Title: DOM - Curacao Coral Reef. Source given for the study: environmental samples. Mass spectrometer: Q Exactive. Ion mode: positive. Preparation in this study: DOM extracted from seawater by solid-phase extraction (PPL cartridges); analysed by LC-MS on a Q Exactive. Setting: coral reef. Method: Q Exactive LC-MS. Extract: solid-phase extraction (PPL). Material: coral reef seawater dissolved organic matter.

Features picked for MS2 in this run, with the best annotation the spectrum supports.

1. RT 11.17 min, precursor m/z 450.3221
119.0857:100 "C9H11+"
390.3004:94 "C24H40NO3+ loss of C2H4O2"
95.0857:48 "C7H11+"
135.1169:46 "C10H15+"
109.1013:33 "C8H13+"
107.0856:33 "C8H11+"
121.1012:30 "C9H13+"
247.2422:29 "C18H31+"
81.0701:29 "C6H9+"
191.1798:29 "C14H23+"
123.1169:25 "C9H15+"
89.0599:22
275.2375:20 "C19H31O+"
163.1483:19 "C12H19+"
93.0699:19 "C7H9+"
149.1330:18 "C11H17+"
91.0543:16 "C7H7+"
83.0857:15 "C6H11+"
116.0706:13 "C5H10NO2+"
97.1015:12 "C7H13+"
137.1329:12 "C10H17+"
171.1388:11 "C10H19O2+"
210.1136:11 "C11H16NO3+"
97.0651:11 "C6H9O+"
151.1486:11 "C11H19+"
363.3136:10 "C23H41NO2+•"
133.1014:10 "C10H13+"
85.1016:10 "C6H13+"
105.0703:10 "C8H9+"
175.1487:8 "C13H19+"
257.2280:8
177.1644:8 "C13H21+"
85.0650:8 "C5H9O+"
133.0868:7
173.1326:7 "C13H17+"
115.0757:7 "C6H11O2+"
Interpretation: Composition C26H44NO5+; not identified further.

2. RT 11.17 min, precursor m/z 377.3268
89.0598:100
336.2440:48
133.0858:38
109.1011:20 "C8H13+"
195.1227:19 "C8H19O5+"
200.2015:18
95.0856:17 "C7H11+"
85.1014:15 "C6H13+"
151.0972:14 "C6H15O4+"
111.1170:14 "C8H15+"
133.1012:13 "C10H13+"
93.0698:13 "C7H9+"
105.0700:13 "C8H9+"
135.1168:11 "C10H15+"
136.1204:10
131.0862:10 "C10H11+"
97.1013:9 "C7H13+"
81.0698:9 "C6H9+"
107.0858:9 "C8H11+"
97.0649:9 "C6H9O+"
119.0857:8 "C9H11+"
208.7632:8
149.0947:8
223.2070:7
83.0854:7 "C6H11+"
Interpretation: C21H45O5+; most likely C21H44O5 as [M+H]+. No structure assigned. Class: Organooxygen compounds.
Structure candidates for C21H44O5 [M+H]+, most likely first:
  30% 2-[2-[2-(2-tridecoxyethoxy)ethoxy]ethoxy]ethanol, CCCCCCCCCCCCCOCCOCCOCCOCCO
  4% 2-[2-[2-[2-(11-methyldodecoxy)ethoxy]ethoxy]ethoxy]ethanol, CC(C)CCCCCCCCCCOCCOCCOCCOCCO
  66% something else

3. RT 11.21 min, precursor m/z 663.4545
495.2659:100 "C30H40O4P+"
439.2032:55 "C26H32O4P+"
551.3281:50 "C34H48O4P+"
383.1408:37 "C22H24O4P+"
607.3912:31 "C38H56O4P+ loss of C4H8"
327.0780:21
663.4543:7 "C42H64O4P+ precursor"
Interpretation: Putatively Tris(2,4-di-tert-butylphenyl)phosphate (C42H63O4P, [M+H]+): CC(C)(C)c1ccc(OP(=O)(Oc2ccc(C(C)(C)C)cc2C(C)(C)C)Oc2ccc(C(C)(C)C)cc2C(C)(C)C)c(C(C)(C)C)c1 No standard was run, so an isomer is possible. (Organic acids and derivatives > Organic phosphoric acids and derivatives)

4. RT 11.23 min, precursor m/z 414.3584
210.1853:100 "C13H24NO+"
228.1960:49 "C13H26NO2+"
175.1482:32 "C13H19+"
95.0856:24 "C7H11+"
193.1587:20 "C13H21O+"
109.1012:18 "C8H13+"
75.0443:16 "C3H7O2+"
81.0701:11 "C6H9+"
83.0857:11 "C6H11+"
211.1693:10 "C13H23O2+"
212.2009:10 "C13H26NO+"
97.1013:9 "C7H13+"
133.1012:7 "C10H13+"
119.0855:6 "C9H11+"
151.1481:5 "C11H19+"
285.2060:5 "C16H29O4+"
147.1168:4 "C11H15+"
121.1012:4 "C9H13+"
177.1637:4
111.0805:4
135.1168:4
93.0700:4
107.0855:4
195.1745:4
229.1799:3
97.0649:3
137.0962:3
Interpretation: Best ion formula, uncertain: C24H48NO4+.

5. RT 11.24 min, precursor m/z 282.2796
282.2791:100 "C18H36NO+ precursor"
97.1012:58 "C7H13+"
83.0857:57 "C6H11+"
247.2420:43 "C18H31+ loss of H2O + NH3"
95.0855:39 "C7H11+"
265.2526:38 "C18H33O+ loss of NH3"
135.1167:34 "C10H15+"
81.0701:32 "C6H9+"
111.1168:28 "C8H15+"
121.1012:28 "C9H13+"
149.1325:24 "C11H17+"
109.1012:23 "C8H13+"
114.0913:22 "C6H12NO+"
100.0757:21 "C5H10NO+"
107.0855:19 "C8H11+"
111.0804:18 "C7H11O+"
97.0648:18 "C6H9O+"
93.0699:15 "C7H9+"
163.1481:14
125.0961:14 "C8H13O+"
128.1069:13 "C7H14NO+"
85.1013:12 "C6H13+"
123.1168:11 "C9H15+"
86.0601:9 "C4H8NO+"
139.1117:9 "C9H15O+"
177.1638:8
142.1227:8 "C8H16NO+"
191.1793:7
79.0544:7 "C6H7+"
125.1325:7 "C9H17+"
137.1324:6 "C10H17+"
153.1274:6 "C10H17O+"
151.1480:6 "C11H19+"
156.1384:6 "C9H18NO+"
165.1637:5 "C12H21+"
170.1538:4 "C10H20NO+"
Interpretation: Composition C18H36NO+; not identified further. Class: Fatty Acyls. Possibly formed in the source.
